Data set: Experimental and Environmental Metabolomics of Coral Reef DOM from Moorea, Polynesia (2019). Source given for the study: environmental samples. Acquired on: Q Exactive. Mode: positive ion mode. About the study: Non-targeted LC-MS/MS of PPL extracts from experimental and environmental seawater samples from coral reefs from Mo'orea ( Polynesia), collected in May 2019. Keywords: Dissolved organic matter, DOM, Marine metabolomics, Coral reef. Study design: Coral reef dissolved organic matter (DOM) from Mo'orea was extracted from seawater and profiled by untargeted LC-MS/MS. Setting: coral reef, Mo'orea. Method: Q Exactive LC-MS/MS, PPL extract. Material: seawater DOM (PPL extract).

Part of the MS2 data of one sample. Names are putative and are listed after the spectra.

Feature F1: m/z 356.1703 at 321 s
159.1170|14 = C12H15+,
173.0960|14 = C12H13O+,
173.1326|13 = C13H17+,
187.1116|13 = C13H15O+,
205.1225|14 = C13H17O2+,
215.1070|22 = C14H15O2+,
217.1224|14 = C14H17O2+,
229.1226|22 = C15H17O2+,
231.1381|18 = C15H19O2+,
233.1174|19 = C14H17O3+,
243.1020|18 = C15H15O3+,
247.1331|22 = C15H19O3+,
257.1174|23 = C16H17O3+ (CH9NO4 lost),
257.1540|20,
261.1126|24 = C15H17O4+ (C2H9NO3 lost),
261.1486|19 = C16H21O3+ (CH5NO4 lost),
275.1280|53 = C16H19O4+ (CH7NO3 lost),
275.1635|18,
279.1228|18 = C15H19O5+ (C2H7NO2 lost),
285.1489|16,
293.1384|54 = C16H21O5+ (CH5NO2 lost),
303.1229|45 = C17H19O5+ (2 H2O + NH3 lost),
303.1593|39,
321.1335|100 = C17H21O6+ (H2O + NH3 lost),
321.1700|44,
339.1442|80 = C17H23O7+ (NH3 lost),
339.1800|16,
356.1722|21 = C17H26NO7+ precursor
Feature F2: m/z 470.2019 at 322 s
173.0960|18 = C12H13O+,
255.1383|18 = C17H19O2+,
283.1332|24,
297.1126|19,
297.1491|19 = C19H21O3+,
301.1437|19 = C18H21O4+,
311.1283|25 = C19H19O4+,
315.1594|17 = C19H23O4+,
325.1441|24 = C20H21O4+,
329.1385|27 = C19H21O5+,
343.1547|31 = C20H23O5+,
353.1382|21 = C21H21O5+,
357.1335|33 = C20H21O6+,
361.1656|20 = C20H25O6+,
371.1490|48 = C21H23O6+ (CH9NO4 lost),
371.1870|21,
375.1448|29 = C20H23O7+ (C2H9NO3 lost),
389.1601|61 = C21H25O7+ (CH7NO3 lost),
393.1548|19 = C20H25O8+ (C2H7NO2 lost),
399.1431|30 = C22H23O7+ (H9NO3 lost),
399.1829|22,
403.1397|18 = C21H23O8+ (CH9NO2 lost),
407.1748|35,
417.1544|65 = C22H25O8+ (2 H2O + NH3 lost),
417.1944|23,
421.1541|18,
435.1651|100 = C22H27O9+ (H2O + NH3 lost),
453.1808|37
Feature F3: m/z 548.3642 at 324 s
81.0701|14 = C6H9+,
87.0442|23 = C4H7O2+,
89.0599|100 = C4H9O2+,
95.0492|7 = C6H7O+,
99.0443|7 = C5H7O2+,
99.0805|25 = C6H11O+,
101.0598|5 = C5H9O2+,
107.0856|7 = C8H11+,
109.0649|7 = C7H9O+,
111.0441|5 = C6H7O2+,
123.0805|4 = C8H11O+,
125.0599|5 = C7H9O2+,
131.0702|6 = C6H11O3+,
133.0861|88 = C6H13O3+,
135.0807|5 = C9H11O+,
143.1069|21 = C8H15O2+,
147.0806|4 = C10H11O+,
151.0973|6 = C6H15O4+,
153.0546|4 = C8H9O3+,
163.0755|5 = C10H11O2+,
165.0914|4 = C10H13O2+,
167.0708|5 = C9H11O3+,
177.1123|15 = C8H17O4+,
181.0860|5 = C10H13O3+,
187.1329|6 = C10H19O3+,
195.1221|5 = C8H19O5+,
231.1595|6 = C12H23O4+,
531.3370|10 = C24H51O12+ (NH3 lost)
Feature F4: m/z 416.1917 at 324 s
190.1592|24 = C13H20N+,
215.1073|25 = C14H15O2+,
229.1226|26,
243.1020|26,
257.1177|28 = C16H17O3+,
261.1122|26,
271.1330|29 = C17H19O3+,
274.2167|28,
275.1279|36 = C16H19O4+,
285.1124|25 = C17H17O4+,
289.1438|37 = C17H21O4+,
293.1386|24 = C16H21O5+,
299.1278|24 = C18H19O4+,
303.1230|43 = C17H19O5+,
317.1385|54 = C18H21O5+ (CH9NO4 lost),
321.1335|43 = C17H21O6+ (C2H9NO3 lost),
331.1178|27 = C18H19O6+ (CH11NO3 lost),
335.1492|72 = C18H23O6+ (CH7NO3 lost),
339.1438|25 = C17H23O7+ (C2H7NO2 lost),
345.1331|38 = C19H21O6+ (H9NO3 lost),
349.1283|30 = C18H21O7+ (CH9NO2 lost),
353.1597|44 = C18H25O7+ (CH5NO2 lost),
363.1442|80 = C19H23O7+ (2 H2O + NH3 lost),
363.1813|30,
381.1164|27,
381.1547|100 = C19H25O8+ (H2O + NH3 lost),
398.2704|44,
399.1672|34
Feature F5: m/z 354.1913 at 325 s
159.0807|8 = C11H11O+,
171.1170|8 = C13H15+,
173.0963|15 = C12H13O+,
175.1120|16 = C12H15O+,
187.1117|10 = C13H15O+,
213.1274|11 = C15H17O+,
217.1227|8 = C14H17O2+,
231.1381|11 = C15H19O2+,
241.1226|9 = C16H17O2+,
255.1383|21 = C17H19O2+ (CH9NO4 lost),
257.1540|11 = C17H21O2+ (CH7NO4 lost),
259.1334|17 = C16H19O3+ (C2H9NO3 lost),
273.1129|12 = C16H17O4+ (C2H11NO2 lost),
273.1489|28 = C17H21O3+ (CH7NO3 lost),
275.1641|21 = C17H23O3+ (CH5NO3 lost),
277.1439|9 = C16H21O4+ (C2H7NO2 lost),
283.1333|14 = C18H19O3+ (H9NO3 lost),
291.1231|14 = C16H19O5+ (C2H9NO lost),
291.1595|13 = C17H23O4+ (CH5NO2 lost),
301.1079|8,
301.1440|35 = C18H21O4+ (2 H2O + NH3 lost),
319.1181|20,
319.1545|50 = C18H23O5+ (H2O + NH3 lost),
322.1295|10,
336.1465|11,
337.1284|27,
337.1653|100 = C18H25O6+ (NH3 lost),
354.1930|15 = C18H28NO6+ precursor
Feature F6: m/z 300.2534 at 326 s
83.0493|6 = C5H7O+,
93.0700|4 = C7H9+,
95.0856|4 = C7H11+,
97.0649|4,
107.0856|7 = C8H11+,
109.1013|3,
135.1169|15 = C10H15+,
148.1333|26 = C7H18NO2+,
149.0235|3,
153.1275|29 = C10H17O+,
166.1592|23 = C11H20N+,
177.0911|3,
191.1069|3,
205.0861|3,
205.1226|2,
210.1851|4,
219.1021|5,
219.1377|4,
226.1803|19 = C13H24NO2+ (C4H10O lost),
237.1122|5,
247.0968|3,
247.1332|5,
265.1075|8,
265.1435|7,
282.2430|100 = C17H32NO2+ (H2O lost),
283.1178|6,
283.1537|4,
300.2542|32 = C17H34NO3+ precursor
Feature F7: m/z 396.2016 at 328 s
171.1169|19 = C13H15+,
215.1072|18 = C14H15O2+,
227.1073|20,
229.1229|19 = C15H17O2+,
241.1226|22,
243.1380|20 = C16H19O2+,
255.1382|21 = C17H19O2+,
269.1176|24 = C17H17O3+,
269.1537|27 = C18H21O2+,
271.1332|19 = C17H19O3+,
283.1329|19 = C18H19O3+,
287.1281|30 = C17H19O4+,
297.1125|21 = C18H17O4+ (C2H13NO3 lost),
297.1487|40 = C19H21O3+ (CH9NO4 lost),
301.1437|23 = C18H21O4+ (C2H9NO3 lost),
315.1226|46 = C18H19O5+ (C2H11NO2 lost),
315.1594|66 = C19H23O4+ (CH7NO3 lost),
325.1438|22 = C20H21O4+ (H9NO3 lost),
333.1334|49 = C18H21O6+ (C2H9NO lost),
333.1703|32 = C19H25O5+ (CH5NO2 lost),
343.1174|28,
343.1545|69 = C20H23O5+ (2 H2O + NH3 lost),
361.1277|88,
361.1656|100 = C20H25O6+ (H2O + NH3 lost),
378.1536|19,
379.1388|76,
379.1766|63 = C20H27O7+ (NH3 lost),
396.2051|27 = C20H30NO7+ precursor
Feature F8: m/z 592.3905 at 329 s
81.0701|13 = C6H9+,
83.0857|2,
87.0442|18 = C4H7O2+,
89.0598|100 = C4H9O2+,
99.0805|25 = C6H11O+,
107.0703|3,
113.0961|3,
131.0703|4 = C6H11O3+,
133.0860|80 = C6H13O3+,
143.1068|17 = C8H15O2+,
151.0966|4,
177.1122|15 = C8H17O4+,
187.1329|9 = C10H19O3+,
195.1228|4 = C8H19O5+,
231.1593|6 = C12H23O4+,
239.1490|4,
283.1755|2,
575.3641|9 = C26H55O13+ (NH3 lost)
Feature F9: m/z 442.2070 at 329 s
241.1229|24 = C16H17O2+,
255.1385|22,
269.1174|22,
283.1330|31 = C18H19O3+,
287.1281|25,
297.1489|25 = C19H21O3+,
301.1439|33 = C18H21O4+,
315.1227|30 = C18H19O5+,
315.1595|33 = C19H23O4+,
325.1436|27 = C20H21O4+,
329.1385|39 = C19H21O5+,
333.1334|25 = C18H21O6+,
343.1545|56 = C20H23O5+ (CH9NO4 lost),
347.1126|24 = C18H19O7+ (C3H13NO2 lost),
347.1492|35 = C19H23O6+ (C2H9NO3 lost),
361.1275|41 = C19H21O7+ (C2H11NO2 lost),
361.1653|64 = C20H25O6+ (CH7NO3 lost),
365.1602|25 = C19H25O7+ (C2H7NO2 lost),
371.1490|36 = C21H23O6+ (H9NO3 lost),
375.1449|23 = C20H23O7+ (CH9NO2 lost),
379.1382|30 = C19H23O8+ (C2H9NO lost),
379.1762|35 = C20H27O7+ (CH5NO2 lost),
389.1210|28,
389.1599|87 = C21H25O7+ (2 H2O + NH3 lost),
407.1317|54,
407.1705|100 = C21H27O8+ (H2O + NH3 lost),
425.1404|27,
425.1910|39
Feature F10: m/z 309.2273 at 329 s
109.0649|8 = C7H9O+,
115.0755|8 = C6H11O2+,
117.0547|15 = C5H9O3+,
117.0911|100 = C6H13O2+,
119.0856|8 = C9H11+,
133.1011|9 = C10H13+,
145.1013|9 = C11H13+,
147.0806|7 = C10H11O+,
157.1014|9 = C12H13+,
159.1169|11 = C12H15+,
161.0963|9 = C11H13O+,
171.1169|7,
173.1324|7,
175.1118|9,
175.1329|19 = C9H19O3+,
189.0911|9,
189.1275|7,
203.1066|12,
217.1224|14,
231.1014|11,
245.1174|16,
245.1538|8,
263.1273|11,
273.1127|9,
273.1484|10,
291.1235|15,
291.1598|10,
309.2247|8 = C15H33O6+ precursor
Feature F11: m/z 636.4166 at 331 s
81.0701|6 = C6H9+,
87.0442|16 = C4H7O2+,
89.0598|100 = C4H9O2+,
99.0805|22 = C6H11O+,
113.0962|4,
131.0703|4 = C6H11O3+,
133.0860|68 = C6H13O3+,
143.1068|5 = C8H15O2+,
151.0966|2,
175.0968|2,
177.1123|15 = C8H17O4+,
195.1228|3,
231.1594|2,
239.1492|3,
283.1753|3,
327.2014|3,
619.3904|11 = C28H59O14+ (NH3 lost)
Feature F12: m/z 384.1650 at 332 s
87.0442|10 = C4H7O2+,
101.0598|100 = C5H9O2+,
103.0390|16 = C4H7O3+,
117.0547|9 = C5H9O3+,
215.1071|7 = C14H15O2+,
229.1225|10 = C15H17O2+,
243.1020|7 = C15H15O3+,
243.1385|8 = C16H19O2+,
257.1176|8 = C16H17O3+,
257.1541|9 = C17H21O2+,
261.1126|7 = C15H17O4+,
271.1332|8 = C17H19O3+,
275.1282|10 = C16H19O4+,
285.1129|8 = C17H17O4+ (CH9NO4 lost),
285.1491|14,
289.1078|9 = C16H17O5+ (C2H9NO3 lost),
289.1439|8 = C17H21O4+ (CH5NO4 lost),
303.1232|19 = C17H19O5+ (CH7NO3 lost),
303.1596|19,
313.1440|9,
321.1338|19 = C17H21O6+ (CH5NO2 lost),
321.1703|8,
331.1177|12 = C18H19O6+ (2 H2O + NH3 lost),
331.1547|24,
349.1281|33 = C18H21O7+ (H2O + NH3 lost),
349.1655|32,
367.1388|24 = C18H23O8+ (NH3 lost),
367.1769|17
Feature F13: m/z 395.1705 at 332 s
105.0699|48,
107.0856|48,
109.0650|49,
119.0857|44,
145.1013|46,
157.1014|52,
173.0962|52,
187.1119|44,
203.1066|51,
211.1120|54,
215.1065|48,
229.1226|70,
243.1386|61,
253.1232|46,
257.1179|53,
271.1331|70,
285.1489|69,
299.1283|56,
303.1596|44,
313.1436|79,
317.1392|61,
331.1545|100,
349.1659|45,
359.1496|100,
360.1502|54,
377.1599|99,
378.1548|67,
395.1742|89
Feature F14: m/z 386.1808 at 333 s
159.1169|15 = C12H15+,
203.1065|18 = C13H15O2+,
217.1223|18 = C14H17O2+,
227.1074|18 = C15H15O2+,
231.1020|17,
231.1376|21 = C15H19O2+,
241.1229|14 = C16H17O2+,
245.1174|31 = C15H17O3+,
259.1327|31 = C16H19O3+,
263.1277|18 = C15H19O4+,
273.1121|28 = C16H17O4+,
277.1431|23 = C16H21O4+,
287.1276|39 = C17H19O4+ (CH9NO4 lost),
287.1637|22,
291.1224|33 = C16H19O5+ (C2H9NO3 lost),
305.1380|64 = C17H21O5+ (CH7NO3 lost),
305.1744|22,
309.1331|17 = C16H21O6+ (C2H7NO2 lost),
315.1220|20 = C18H19O5+ (H9NO3 lost),
315.1590|25,
319.1177|20 = C17H19O6+ (CH9NO2 lost),
323.1488|43 = C17H23O6+ (CH5NO2 lost),
333.1328|60 = C18H21O6+ (2 H2O + NH3 lost),
333.1698|37,
337.1277|19 = C17H21O7+ (CH7NO lost),
351.1435|100 = C18H23O7+ (H2O + NH3 lost),
351.1809|32,
369.1541|49 = C18H25O8+ (NH3 lost)
Feature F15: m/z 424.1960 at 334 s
145.1012|15 = C11H13+,
195.1169|17 = C15H15+,
227.1082|15,
255.1387|16 = C17H19O2+,
281.1547|17 = C19H21O2+,
283.1342|27,
297.1500|27,
299.1653|20 = C19H23O3+,
301.1445|17 = C18H21O4+,
311.1290|16 = C19H19O4+,
315.1605|26,
317.1763|20,
325.1446|35 = C20H21O4+ (CH9NO4 lost),
329.1400|21,
343.1555|65,
347.1505|17,
353.1386|16 = C21H21O5+ (H9NO3 lost),
361.1280|15 = C19H21O7+ (C2H9NO lost),
361.1667|48,
371.1505|51 = C21H23O6+ (2 H2O + NH3 lost),
371.1881|22,
389.1222|20,
389.1609|100 = C21H25O7+ (H2O + NH3 lost),
389.2000|22,
406.2233|31,
407.1328|19,
407.1722|75,
424.1939|16 = C21H30NO8+ precursor
Feature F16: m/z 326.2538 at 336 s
99.0806|4 = C6H11O+,
115.0754|9 = C6H11O2+,
117.0911|100 = C6H13O2+,
133.1011|3,
145.1013|3,
159.1169|5 = C12H15+,
173.1324|4,
175.1331|30 = C9H19O3+,
187.1121|4,
193.1436|7 = C9H21O4+,
201.1274|4,
203.1069|6,
217.1228|6,
231.1015|5,
233.1749|8 = C12H25O4+ (C3H11NO2 lost),
245.1173|11,
245.1536|4,
251.1853|4,
263.1279|13,
273.1123|7,
273.1482|5,
291.1227|21,
291.1588|10,
294.1341|4,
308.1517|6,
309.1334|24,
309.1694|7,
309.2273|47 = C15H33O6+ (NH3 lost)
Feature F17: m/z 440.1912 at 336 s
241.1229|19 = C16H17O2+,
253.1234|20,
257.1173|18 = C16H17O3+,
271.1331|22 = C17H19O3+,
281.1173|19 = C18H17O3+,
295.1331|20 = C19H19O3+,
299.1281|30 = C18H19O4+,
313.1437|36 = C19H21O4+,
317.1385|22 = C18H21O5+,
327.1227|25 = C19H19O5+,
327.1594|20 = C20H23O4+,
331.1544|28 = C19H23O5+,
341.1381|42 = C20H21O5+ (CH9NO4 lost),
341.1756|30,
345.1335|35 = C19H21O6+ (C2H9NO3 lost),
359.1489|64 = C20H23O6+ (CH7NO3 lost),
359.1864|30,
363.1446|25 = C19H23O7+ (C2H7NO2 lost),
369.1325|26 = C21H21O6+ (H9NO3 lost),
369.1708|21,
373.1278|24 = C20H21O7+ (CH9NO2 lost),
377.1598|46 = C20H25O7+ (CH5NO2 lost),
387.1432|67 = C21H23O7+ (2 H2O + NH3 lost),
387.1821|45,
405.1541|100 = C21H25O8+ (H2O + NH3 lost),
405.1939|39,
423.1638|71 = C21H27O9+ (NH3 lost),
440.1885|20 = C21H30NO9+ precursor
Feature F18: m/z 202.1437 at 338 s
79.0544|9 = C6H7+,
81.0701|3,
83.0857|11 = C6H11+,
93.0699|5 = C7H9+,
97.1012|38 = C7H13+,
107.0855|34 = C8H11+ (C2H9NO3 lost),
109.1012|2,
124.1122|11 = C8H14N+ (C2H6O3 lost),
125.0961|51 = C8H13O+ (C2H7NO2 lost),
135.0804|27 = C9H11O+ (CH9NO2 lost),
142.1227|14 = C8H16NO+ (C2H4O2 lost),
152.1070|14 = C9H14NO+ (CH6O2 lost),
153.0911|22 = C9H13O2+ (CH7NO lost),
157.1223|2,
170.1176|100 = C9H16NO2+ (CH4O lost),
171.1015|4
Feature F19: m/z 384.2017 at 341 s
171.1167|17 = C13H15+,
203.1067|18 = C13H15O2+,
215.1072|17,
229.1223|20,
243.1021|18,
243.1385|27 = C16H19O2+,
257.1176|25 = C16H17O3+,
257.1538|22 = C17H21O2+,
259.1334|18 = C16H19O3+,
271.1331|22 = C17H19O3+,
275.1282|31 = C16H19O4+,
285.1130|20 = C17H17O4+ (C2H13NO3 lost),
285.1489|36 = C18H21O3+ (CH9NO4 lost),
289.1074|21 = C16H17O5+ (C3H13NO2 lost),
289.1438|23 = C17H21O4+ (C2H9NO3 lost),
303.1231|45 = C17H19O5+ (C2H11NO2 lost),
303.1595|57 = C18H23O4+ (CH7NO3 lost),
307.1543|17 = C17H23O5+ (C2H7NO2 lost),
313.1440|25 = C19H21O4+ (H9NO3 lost),
321.1335|47 = C17H21O6+ (C2H9NO lost),
321.1702|34 = C18H25O5+ (CH5NO2 lost),
331.1175|33,
331.1545|66 = C19H23O5+ (2 H2O + NH3 lost),
335.1126|18,
349.1279|86,
349.1653|100 = C19H25O6+ (H2O + NH3 lost),
367.1384|61,
367.1765|57 = C19H27O7+ (NH3 lost)
Feature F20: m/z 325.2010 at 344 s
83.0857|26 = C6H11+,
107.0856|46 = C8H11+,
119.0856|30 = C9H11+,
121.1013|34 = C9H13+,
133.1012|29 = C10H13+,
135.0806|29 = C9H11O+,
145.1012|29 = C11H13+,
147.0807|24 = C10H11O+,
149.0963|40 = C10H13O+,
159.1170|43 = C12H15+,
161.0963|25 = C11H13O+,
163.1118|25 = C11H15O+,
165.0912|36 = C10H13O2+,
179.1069|32 = C11H15O2+,
187.1119|49,
203.1432|48 = C14H19O+,
205.1224|100 = C13H17O2+,
215.1069|27,
217.1587|34 = C15H21O+,
219.1020|24,
233.1172|63,
245.1538|26 = C16H21O2+ (C2H8O3 lost),
249.1489|29 = C15H21O3+ (C3H8O2 lost),
251.1278|47 = C14H19O4+ (C4H10O lost),
261.1861|28 = C17H25O2+ (CH2O2 + H2O lost),
289.1447|28,
289.1810|40 = C18H25O3+ (2 H2O lost),
307.1556|33

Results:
F1 (356.1703): The ion is C17H26NO7+. (p = 1.00)
F2 (470.2019): C22H32NO10+; most likely C22H28O10 as [M+NH4]+. No structure assigned.
F3 (548.3642): C24H54NO12+; most likely C24H50O12 as [M+NH4]+. No structure assigned. (p = 0.99)
F4 (416.1917): The ion is C19H30NO9+. (p = 0.99)
F5 (354.1913): C18H28NO6+; most likely C18H24O6 as [M+NH4]+. No structure assigned.
F6 (300.2534): C17H34NO3+; most likely C17H33NO3 as [M+H]+. No structure assigned. (p = 0.83)
F7 (396.2016): C20H30NO7+; most likely C20H26O7 as [M+NH4]+. No structure assigned. (p = 0.98)
F8 (592.3905): C26H58NO13+; most likely C26H54O13 as [M+NH4]+. No structure assigned. Class: Organooxygen compounds. (p = 0.99)
F9 (442.2070): C21H32NO9+; most likely C21H28O9 as [M+NH4]+. No structure assigned.
F10 (309.2273): C15H33O6+; most likely C15H32O6 as [M+H]+. No structure assigned.
F11 (636.4166): C28H62NO14+; most likely C28H58O14 as [M+NH4]+. No structure assigned. (p = 0.99)
F12 (384.1650): C18H26NO8+; most likely C18H22O8 as [M+NH4]+. No structure assigned. (p = 0.93)
F13 (395.1705): No annotation.
F14 (386.1808): C18H28NO8+; most likely C18H24O8 as [M+NH4]+. No structure assigned. (p = 0.99)
F15 (424.1960): C21H30NO8+; most likely C21H26O8 as [M+NH4]+. No structure assigned.
F16 (326.2538): C15H36NO6+; most likely C15H32O6 as [M+NH4]+. No structure assigned. Class: Organooxygen compounds. (p = 0.99)
F17 (440.1912): C21H30NO9+; most likely C21H26O9 as [M+NH4]+. No structure assigned. (p = 0.98)
F18 (202.1437): The ion is C10H20NO3+. Class: Fatty Acyls. (p = 1.00)
F19 (384.2017): C19H30NO7+; most likely C19H26O7 as [M+NH4]+. No structure assigned. (p = 0.99)
F20 (325.2010): The ion is C18H29O5+. (p = 1.00)
